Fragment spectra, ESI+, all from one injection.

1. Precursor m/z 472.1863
SMALL [<5%] | 118.0657, 133.0527, 134.0603, 150.0918 [C9H12NO+], 234.0919, 280.1214, 302.0929, 412.1665 [C25H22N3O3+ (loss of C2H4O2)]
MEDIUM [5-20%] | 107.0498 [C7H7O+], 120.0449 [C7H6NO+], 137.0602 [C8H9O2+], 160.0762 [C10H10NO+], 161.0476 [C9H7NO2+•], 162.0554 [C9H8NO2+], 176.0711 [C10H10NO2+], 205.0612 [C10H9N2O3+], 222.0917 [C15H12NO+], 249.1022, 261.1028 [C17H13N2O+], 265.0974, 279.1127, 281.1288, 289.0981 [C18H13N2O2+ (loss of C9H13NO3)], 306.0880 [C17H12N3O3+ (loss of C10H14O2)], 317.0800 [C18H11N3O3+•], 321.1235, 380.1401 [C24H18N3O2+ (loss of C3H8O3)], 472.1893 [precursor]
LARGE [>20%] | 91.0549 [C7H7+], 408.1350 [C25H18N3O3+ (loss of C2H8O2)], 440.1614 [C26H22N3O4+ (loss of CH4O)]
Ion C27H26N3O5+, likely [M+H]+ of C27H25N3O5; structure open. (p = 0.94). Retention 2.5 min.

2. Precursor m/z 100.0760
SMALL [<5%] | 53.0395
MEDIUM [5-20%] | 72.0816 [C4H10N+ (loss of CO)]
LARGE [>20%] | 55.0551 [C4H7+ (loss of CH3NO)], 57.0708 [C4H9+ (loss of HNCO)], 83.0499 [C5H7O+ (loss of NH3)], 100.0763 [precursor]
The ion is C5H10NO+. (p = 1.00). Retention 2.5 min.

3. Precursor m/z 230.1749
SMALL [<5%] | 57.0708 [C4H9+ (loss of C8H15NO3)], 95.0862 [C7H11+ (loss of C5H13NO3)], 97.0655 [C6H9O+ (loss of C6H15NO2)], 109.1016, 111.0810, 121.1017, 127.0331
MEDIUM [5-20%] | 55.0551 [C4H7+ (loss of C8H17NO3)], 67.0551 [C5H7+ (loss of C7H17NO3)], 69.0707 [C5H9+ (loss of C7H15NO3)], 72.0816 [C4H10N+ (loss of C8H14O3)], 81.0707 [C6H9+ (loss of C6H15NO3)], 83.0863 [C6H11+ (loss of C6H13NO3)], 93.0706 [C7H9+ (loss of C5H15NO3)], 107.0862 [C8H11+ (loss of C4H13NO3)], 149.1330 [C11H17+ (loss of CH7NO3)], 166.1595 [C11H20N+ (loss of CH2O2 + H2O)], 167.1436 [C11H19O+ (loss of CH5NO2)], 184.1703 [C11H22NO+ (loss of CH2O2)], 194.1545 [C12H20NO+ (loss of 2 H2O)]
LARGE [>20%] | 212.1651 [C12H22NO2+ (loss of H2O)]
Ion C12H24NO3+, likely [M+H]+ of C12H23NO3; structure open. (p = 0.78). Retention 2.5 min.

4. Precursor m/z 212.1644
SMALL [<5%] | 55.0187, 71.0863 [C5H11+ (loss of C7H11NO2)], 72.0816, 83.0499 [C5H7O+ (loss of C7H15NO)], 85.0656 [C5H9O+ (loss of C7H13NO)], 96.0815 [C6H10N+ (loss of C6H12O2)], 110.0967 [C7H12N+ (loss of C5H10O2)], 123.1173 [C9H15+ (loss of C3H7NO2)], 124.1126 [C8H14N+ (loss of C4H8O2)], 135.1174 [C10H15+ (loss of C2H7NO2)]
MEDIUM [5-20%] | 55.0551 [C4H7+ (loss of C8H15NO2)], 57.0708 [C4H9+ (loss of C8H13NO2)], 67.0551 [C5H7+ (loss of C7H15NO2)], 71.0501 [C4H7O+ (loss of C8H15NO)], 79.0550 [C6H7+ (loss of C6H15NO2)], 86.0610, 95.0863 [C7H11+ (loss of C5H11NO2)], 97.0655 [C6H9O+ (loss of C6H13NO)], 97.1019 [C7H13+ (loss of C5H9NO2)], 100.0764, 107.0862 [C8H11+ (loss of C4H11NO2)], 109.1016 [C8H13+ (loss of C4H9NO2)], 111.0810 [C7H11O+ (loss of C5H11NO)], 114.0921 [C6H12NO+ (loss of C6H10O)], 121.1019 [C9H13+ (loss of C3H9NO2)], 159.1176 [C12H15+ (loss of 2 H2O + NH3)], 167.1434 [C11H19O+ (loss of CH3NO)], 184.1702, 194.1543
LARGE [>20%] | 69.0707 [C5H9+ (loss of C7H13NO2)], 81.0707 [C6H9+ (loss of C6H13NO2)], 83.0863 [C6H11+ (loss of C6H11NO2)], 93.0706 [C7H9+ (loss of C5H13NO2)], 149.1330 [C11H17+ (loss of CH5NO2)], 166.1595 [C11H20N+ (loss of CH2O2)], 212.1651 [precursor]
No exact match. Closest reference: Dodecanedioic acid, O=C(O)CCCCCCCCCCC(=O)O ([M+H-H2O]+ 213.1485), shifted by -0.9840 (+HN -O). That gives C12H22NO2+. Probably O replaced by NH (such as acid to amide); the site is not known. The formula is firmer than the structure. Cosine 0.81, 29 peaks. May be an in-source fragment of scan 3. Retention 2.6 min.

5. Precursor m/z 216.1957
SMALL [<5%] | 57.0344, 111.1174 [C8H15+ (loss of C4H11NO2)], 128.1074 [C7H14NO+ (loss of C5H12O)], 139.1485 [C10H19+ (loss of C2H7NO2)]
MEDIUM [5-20%] | 67.0550 [C5H7+ (loss of C7H19NO2)], 71.0500 [C4H7O+ (loss of C8H19NO)], 71.0864 [C5H11+ (loss of C7H15NO2)], 79.0550 [C6H7+ (loss of C6H19NO2)], 83.0498 [C5H7O+ (loss of C7H19NO)], 85.0655 [C5H9O+ (loss of C7H17NO)], 85.1021 [C6H13+ (loss of C6H13NO2)], 86.0607 [C4H8NO+ (loss of C8H18O)], 100.0763 [C5H10NO+ (loss of C7H16O)], 109.1017 [C8H13+ (loss of C4H13NO2)], 114.0922 [C6H12NO+ (loss of C6H14O)], 123.1172 [C9H15+ (loss of C3H11NO2)], 125.0966, 135.1180 [C10H15+ (loss of C2H11NO2)], 139.1120 [C9H15O+ (loss of C3H11NO)], 199.1698 [C12H23O2+ (loss of NH3)], 216.1964 [precursor]
LARGE [>20%] | 55.0551 [C4H7+ (loss of C8H19NO2)], 57.0708 [C4H9+ (loss of C8H17NO2)], 69.0707 [C5H9+ (loss of C7H17NO2)], 81.0707 [C6H9+ (loss of C6H17NO2)], 83.0863 [C6H11+ (loss of C6H15NO2)], 93.0705 [C7H9+ (loss of C5H17NO2)], 95.0862 [C7H11+ (loss of C5H15NO2)], 97.0655 [C6H9O+ (loss of C6H17NO)], 97.1019 [C7H13+ (loss of C5H13NO2)], 107.0861 [C8H11+ (loss of C4H15NO2)], 111.0810 [C7H11O+ (loss of C5H15NO)], 121.1017 [C9H13+ (loss of C3H13NO2)], 163.1485 [C12H19+ (loss of 2 H2O + NH3)], 181.1592 [C12H21O+ (loss of H2O + NH3)], 198.1859 [C12H24NO+ (loss of H2O)]
The ion is C12H26NO2+. (p = 1.00). Retention 2.6 min.

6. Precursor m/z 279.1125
SMALL [<5%] | 261.1028
MEDIUM [5-20%] | 133.0526 [C8H7NO+•], 146.0604 [C9H8NO+ (loss of C8H7NO)], 161.0713 [C9H9N2O+ (loss of C8H6O)]
LARGE [>20%] | 173.0714 [C10H9N2O+ (loss of C7H6O)], 201.0664 [C11H9N2O2+ (loss of C6H6)], 279.1131 [precursor]
Ion C17H15N2O2+, likely [M+H]+ of C17H14N2O2; structure open. (p = 1.00). Retention 2.6 min.
Possible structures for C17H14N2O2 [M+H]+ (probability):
  3-benzyl-5-(4-hydroxyphenyl)-1H-pyrazin-2-one, O=c1[nH]cc(-c2ccc(O)cc2)nc1Cc1ccccc1 (0.15)
  none of these (0.85)

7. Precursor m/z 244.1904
SMALL [<5%] | 57.0708 [C4H9+ (loss of C9H17NO3)], 79.0550 [C6H7+ (loss of C7H19NO3)], 97.0654, 111.0810, 181.1591, 198.1859 [C12H24NO+ (loss of CH2O2)]
MEDIUM [5-20%] | 55.0551 [C4H7+ (loss of C9H19NO3)], 67.0550 [C5H7+ (loss of C8H19NO3)], 69.0707 [C5H9+ (loss of C8H17NO3)], 81.0706 [C6H9+ (loss of C7H17NO3)], 83.0862 [C6H11+ (loss of C7H15NO3)], 93.0705 [C7H9+ (loss of C6H17NO3)], 95.0862 [C7H11+ (loss of C6H15NO3)], 97.1018 [C7H13+ (loss of C6H13NO3)], 107.0861 [C8H11+ (loss of C5H15NO3)], 121.1017 [C9H13+ (loss of C4H13NO3)], 163.1485 [C12H19+ (loss of CH7NO3)], 180.1751 [C12H22N+ (loss of CH2O2 + H2O)], 208.1699 [C13H22NO+ (loss of 2 H2O)]
LARGE [>20%] | 226.1806 [C13H24NO2+ (loss of H2O)]
Ion C13H26NO3+, likely [M+H]+ of C13H25NO3; structure open. (p = 0.99). Retention 2.6 min.
Possible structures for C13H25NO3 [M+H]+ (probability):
  13-amino-13-oxotridecanoic acid, NC(=O)CCCCCCCCCCCC(=O)O (in silico) (0.21)
  none of these (0.79)

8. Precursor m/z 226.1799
SMALL [<5%] | 55.0187 [C3H3O+ (loss of C10H21NO)], 71.0863 [C5H11+ (loss of C8H13NO2)], 72.0816 [C4H10N+ (loss of C9H14O2)], 96.0814 [C6H10N+ (loss of C7H14O2)], 110.0970 [C7H12N+ (loss of C6H12O2)], 125.0965 [C8H13O+ (loss of C5H11NO)], 128.1075 [C7H14NO+ (loss of C6H10O)], 131.0859, 135.1171 [C10H15+ (loss of C3H9NO2)], 138.1282 [C9H16N+ (loss of C4H8O2)]
MEDIUM [5-20%] | 57.0708 [C4H9+ (loss of C9H15NO2)], 67.0551 [C5H7+ (loss of C8H17NO2)], 79.0550 [C6H7+ (loss of C7H17NO2)], 86.0607, 93.0705 [C7H9+ (loss of C6H15NO2)], 97.0654 [C6H9O+ (loss of C7H15NO)], 97.1018 [C7H13+ (loss of C6H11NO2)], 100.0764 [C5H10NO+ (loss of C8H14O)], 107.0861 [C8H11+ (loss of C5H13NO2)], 109.1018 [C8H13+ (loss of C5H11NO2)], 111.0811 [C7H11O+ (loss of C6H13NO)], 114.0919 [C6H12NO+ (loss of C7H12O)], 121.1016 [C9H13+ (loss of C4H11NO2)], 124.1125 [C8H14N+ (loss of C5H10O2)], 173.1329, 181.1591 [C12H21O+ (loss of CH3NO)], 198.1857, 208.1700
LARGE [>20%] | 55.0551 [C4H7+ (loss of C9H17NO2)], 69.0707 [C5H9+ (loss of C8H15NO2)], 81.0706 [C6H9+ (loss of C7H15NO2)], 83.0862 [C6H11+ (loss of C7H13NO2)], 95.0862 [C7H11+ (loss of C6H13NO2)], 163.1485 [C12H19+ (loss of CH5NO2)], 180.1752 [C12H22N+ (loss of CH2O2)], 226.1806 [precursor]
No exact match. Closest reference: FA 13:1;O2 ([M+H-H2O]+ 227.1642), shifted by -0.9840 (+HN -O). That gives C13H24NO2+. Likely change: O replaced by NH (such as acid to amide). The formula is firmer than the structure. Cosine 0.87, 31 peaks. Possibly an in-source product of scan 7. Retention 2.6 min.

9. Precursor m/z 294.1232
MEDIUM [5-20%] | 261.1027, 262.0980 [C16H12N3O+ (loss of CH4O)]
LARGE [>20%] | 276.1136 [C17H14N3O+ (loss of H2O)], 277.1214 [C17H15N3O+•], 294.1243 [precursor]
Ion C17H16N3O2+, likely [M+H]+ of C17H15N3O2; structure open. (p = 0.97). Retention 2.6 min.
Possible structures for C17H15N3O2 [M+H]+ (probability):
  4-(6-benzyl-4-hydroxy-5-iminopyrazin-2-yl)phenol, N=c1c(Cc2ccccc2)nc(-c2ccc(O)cc2)cn1O (0.27)
  none of these (0.73)

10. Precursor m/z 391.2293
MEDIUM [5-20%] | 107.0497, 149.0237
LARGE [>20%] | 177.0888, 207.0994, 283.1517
[M+H]+ of Hexa(methoxymethyl)melamine (C15H30N6O6); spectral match. COCN(COC)c1nc(N(COC)COC)nc(N(COC)COC)n1. Retention 2.6 min.

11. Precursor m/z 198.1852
SMALL [<5%] | 83.0497 [C5H7O+ (loss of C7H17N)], 85.0654 [C5H9O+ (loss of C7H15N)], 86.0971 [C5H12N+ (loss of C7H12O)], 133.9749, 139.1118 [C9H15O+ (loss of C3H9N)]
MEDIUM [5-20%] | 67.0549 [C5H7+ (loss of C7H17NO)], 71.0863 [C5H11+ (loss of C7H13NO)], 72.0816 [C4H10N+ (loss of C8H14O)], 74.9383, 79.0550 [C6H7+ (loss of C6H17NO)], 86.0608 [C4H8NO+ (loss of C8H16)], 91.0549 [C7H7+ (loss of C5H17NO)], 93.0704 [C7H9+ (loss of C5H15NO)], 97.0654 [C6H9O+ (loss of C6H15N)], 109.1017 [C8H13+ (loss of C4H11NO)], 111.0810 [C7H11O+ (loss of C5H13N)], 114.0919 [C6H12NO+ (loss of C6H12)], 115.9647, 121.1017 [C9H13+ (loss of C3H11NO)], 123.1176 [C9H15+ (loss of C3H9NO)], 125.0967 [C8H13O+ (loss of C4H11N)], 128.1075 [C7H14NO+ (loss of C5H10)], 135.1172 [C10H15+ (loss of C2H9NO)], 156.1749 [C10H22N+ (loss of C2H2O)]
LARGE [>20%] | 55.0551 [C4H7+ (loss of C8H17NO)], 57.0708 [C4H9+ (loss of C8H15NO)], 69.0707 [C5H9+ (loss of C7H15NO)], 81.0706 [C6H9+ (loss of C6H15NO)], 83.0863 [C6H11+ (loss of C6H13NO)], 95.0862 [C7H11+ (loss of C5H13NO)], 97.1018 [C7H13+ (loss of C5H11NO)], 100.0765 [C5H10NO+ (loss of C7H14)], 107.0862 [C8H11+ (loss of C4H13NO)], 163.1485 [C12H19+ (loss of H2O + NH3)], 181.1592 [C12H21O+ (loss of NH3)], 198.1859 [precursor]
The ion is C12H24NO+. Likely class: Fatty Acyls. (p = 1.00). Retention 2.6 min.

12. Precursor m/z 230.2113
MEDIUM [5-20%] | 67.0550 [C5H7+ (loss of C8H21NO2)], 71.0863 [C5H11+ (loss of C8H17NO2)], 79.0550 [C6H7+ (loss of C7H21NO2)], 83.0499 [C5H7O+ (loss of C8H21NO)], 85.0655 [C5H9O+ (loss of C8H19NO)], 85.1019 [C6H13+ (loss of C7H15NO2)], 86.0607 [C4H8NO+ (loss of C9H20O)], 100.0764 [C5H10NO+ (loss of C8H18O)], 109.1017 [C8H13+ (loss of C5H15NO2)], 111.1173 [C8H15+ (loss of C5H13NO2)], 114.0918 [C6H12NO+ (loss of C7H16O)], 115.0760 [C6H11O2+ (loss of C7H17N)], 123.1174 [C9H15+ (loss of C4H13NO2)], 125.0965 [C8H13O+ (loss of C5H15NO)], 129.0915 [C7H13O2+ (loss of C6H15N)], 139.1121, 149.1327 [C11H17+ (loss of C2H11NO2)], 153.1278 [C10H17O+ (loss of C3H11NO)], 213.1852 [C13H25O2+ (loss of NH3)]
LARGE [>20%] | 55.0551 [C4H7+ (loss of C9H21NO2)], 57.0708 [C4H9+ (loss of C9H19NO2)], 69.0707 [C5H9+ (loss of C8H19NO2)], 81.0706 [C6H9+ (loss of C7H19NO2)], 83.0862 [C6H11+ (loss of C7H17NO2)], 93.0705 [C7H9+ (loss of C6H19NO2)], 95.0862 [C7H11+ (loss of C6H17NO2)], 97.0654 [C6H9O+ (loss of C7H19NO)], 97.1018 [C7H13+ (loss of C6H15NO2)], 107.0861 [C8H11+ (loss of C5H17NO2)], 111.0810 [C7H11O+ (loss of C6H17NO)], 121.1016 [C9H13+ (loss of C4H15NO2)], 135.1172 [C10H15+ (loss of C3H13NO2)], 177.1642 [C13H21+ (loss of 2 H2O + NH3)], 195.1749 [C13H23O+ (loss of H2O + NH3)], 212.2014 [C13H26NO+ (loss of H2O)], 230.2118 [precursor]
Ion C13H28NO2+, likely [M+H]+ of C13H27NO2; structure open. Likely class: Fatty Acyls. (p = 0.82). Retention 2.6 min.
Possible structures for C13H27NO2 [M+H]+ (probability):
  NC(=O)CCCCCCCCCCCCO (in silico) (0.07)
  13-amino-tridecanoic acid, NCCCCCCCCCCCCC(=O)O (0.05)
  12-aminotridecanoic acid, CC(N)CCCCCCCCCCC(=O)O (0.05)
  none of these (0.83)

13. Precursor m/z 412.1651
SMALL [<5%] | 133.0526, 146.0603
MEDIUM [5-20%] | 91.0548 [C7H7+ benzyl/tropylium], 132.0448, 173.0713, 261.1025, 288.1133
LARGE [>20%] | 107.0497 [C7H7O+ hydroxybenzyl], 200.0823 [C11H10N3O+], 278.1290, 412.1660 [precursor]
Putatively Coelenteramide (C25H21N3O3, [M+H]+): O=C(Cc1ccc(O)cc1)Nc1ncc(-c2ccc(O)cc2)nc1Cc1ccccc1. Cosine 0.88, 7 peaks. Retention 2.6 min.

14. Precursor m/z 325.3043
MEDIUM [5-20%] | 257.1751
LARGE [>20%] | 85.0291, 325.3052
No confident match or formula. Retention 2.7 min.

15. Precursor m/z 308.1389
SMALL [<5%] | 69.0455 [C3H5N2+], 119.0496 [C8H7O+ (loss of C10H11N3O)], 134.0605 [C8H8NO+ (loss of C10H10N2O)], 142.0655, 144.0812 [C10H10N+ (loss of C8H8N2O2)], 145.0762 [C9H9N2+ (loss of C9H9NO2)], 156.0449 [C10H6NO+ (loss of C8H12N2O)], 197.0716, 277.1213
MEDIUM [5-20%] | 91.0549 [C7H7+], 97.0403 [C4H5N2O+], 107.0497 [C7H7O+], 118.0656 [C8H8N+ (loss of C10H10N2O2)], 130.0656 [C9H8N+ (loss of C9H10N2O2)], 169.0764 [C11H9N2+ (loss of C7H9NO2)], 186.1031 [C11H12N3+ (loss of C7H6O2)], 248.1065, 291.1132 [C18H15N2O2+ (loss of NH3)]
LARGE [>20%] | 214.0980 [C12H12N3O+ (loss of C6H6O)], 308.1398 [precursor]
The ion is C18H18N3O2+. (p = 0.99). Retention 2.7 min.

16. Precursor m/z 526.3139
SMALL [<5%] | 55.0551 [C4H7+], 70.0295, 97.1018 [C7H13+], 107.0499, 109.1018 [C8H13+]
MEDIUM [5-20%] | 57.0344 [C3H5O+], 60.0453 [C2H6NO+], 67.0551 [C5H7+], 69.0707 [C5H9+], 81.0706 [C6H9+], 83.0862 [C6H11+], 85.1019 [C6H13+], 95.0862 [C7H11+], 173.0216 [C3H10O6P+], 354.3012 [C21H40NO3+ (loss of C3H9O6P)]
LARGE [>20%] | 57.0708 [C4H9+], 71.0864 [C5H11+], 88.0400 [C3H6NO2+], 98.9848 [H4O4P+], 106.0505 [C3H8NO3+], 155.0108 [C3H8O5P+], 341.3055 [C21H41O3+ (loss of C3H8NO6P)], 421.2724 [C21H42O6P+ (loss of C3H7NO3)]
Lipid LPS 18:0 (C24H48NO9P, [M+H]+); chains and positions are not fixed. (p = 0.95). Retention 2.7 min.

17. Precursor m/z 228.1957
SMALL [<5%] | 57.0707, 71.0499 [C4H7O+ (loss of C9H19NO)], 105.0705, 121.1018, 129.0915, 135.1171, 137.0965, 149.1327 [C11H17+ (loss of C2H9NO2)]
MEDIUM [5-20%] | 79.0550 [C6H7+ (loss of C7H19NO2)], 85.0655 [C5H9O+ (loss of C8H17NO)], 91.0549 [C7H7+ (loss of C6H19NO2)], 93.0706 [C7H9+ (loss of C6H17NO2)], 97.0654 [C6H9O+ (loss of C7H17NO)], 107.0860 [C8H11+ (loss of C5H15NO2)], 111.0811 [C7H11O+ (loss of C6H15NO)], 119.0860 [C9H11+ (loss of C4H15NO2)], 123.1173 [C9H15+ (loss of C4H11NO2)], 133.1016 [C10H13+ (loss of C3H13NO2)], 147.1173 [C11H15+ (loss of C2H11NO2)], 151.1484 [C11H19+ (loss of C2H7NO2)], 211.1698 [C13H23O2+ (loss of NH3)], 228.1963 [precursor]
LARGE [>20%] | 55.0551 [C4H7+ (loss of C9H19NO2)], 67.0551 [C5H7+ (loss of C8H19NO2)], 69.0707 [C5H9+ (loss of C8H17NO2)], 81.0706 [C6H9+ (loss of C7H17NO2)], 83.0863 [C6H11+ (loss of C7H15NO2)], 95.0862 [C7H11+ (loss of C6H15NO2)], 97.1018 [C7H13+ (loss of C6H13NO2)], 109.1017 [C8H13+ (loss of C5H13NO2)], 175.1486 [C13H19+ (loss of 2 H2O + NH3)], 193.1593 [C13H21O+ (loss of H2O + NH3)]
The ion is C13H26NO2+. (p = 1.00). Retention 2.7 min.

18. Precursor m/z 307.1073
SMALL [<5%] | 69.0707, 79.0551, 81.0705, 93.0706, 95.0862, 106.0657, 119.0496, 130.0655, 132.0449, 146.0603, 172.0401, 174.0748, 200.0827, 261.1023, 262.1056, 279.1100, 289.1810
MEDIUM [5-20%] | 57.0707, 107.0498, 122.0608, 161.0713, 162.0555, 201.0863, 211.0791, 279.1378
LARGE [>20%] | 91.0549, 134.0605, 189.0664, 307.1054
No confident match or formula. Retention 2.7 min.

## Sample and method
Organism or sample type: Mus musculus
MS platform: Q Exactive Plus
Method: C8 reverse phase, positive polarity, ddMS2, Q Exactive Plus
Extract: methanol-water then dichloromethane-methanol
Material: lung tissue
Health: healthy
Latitude and longitude as deposited: 35.19 N, 97.44 W
Treatment: uninfected control
Data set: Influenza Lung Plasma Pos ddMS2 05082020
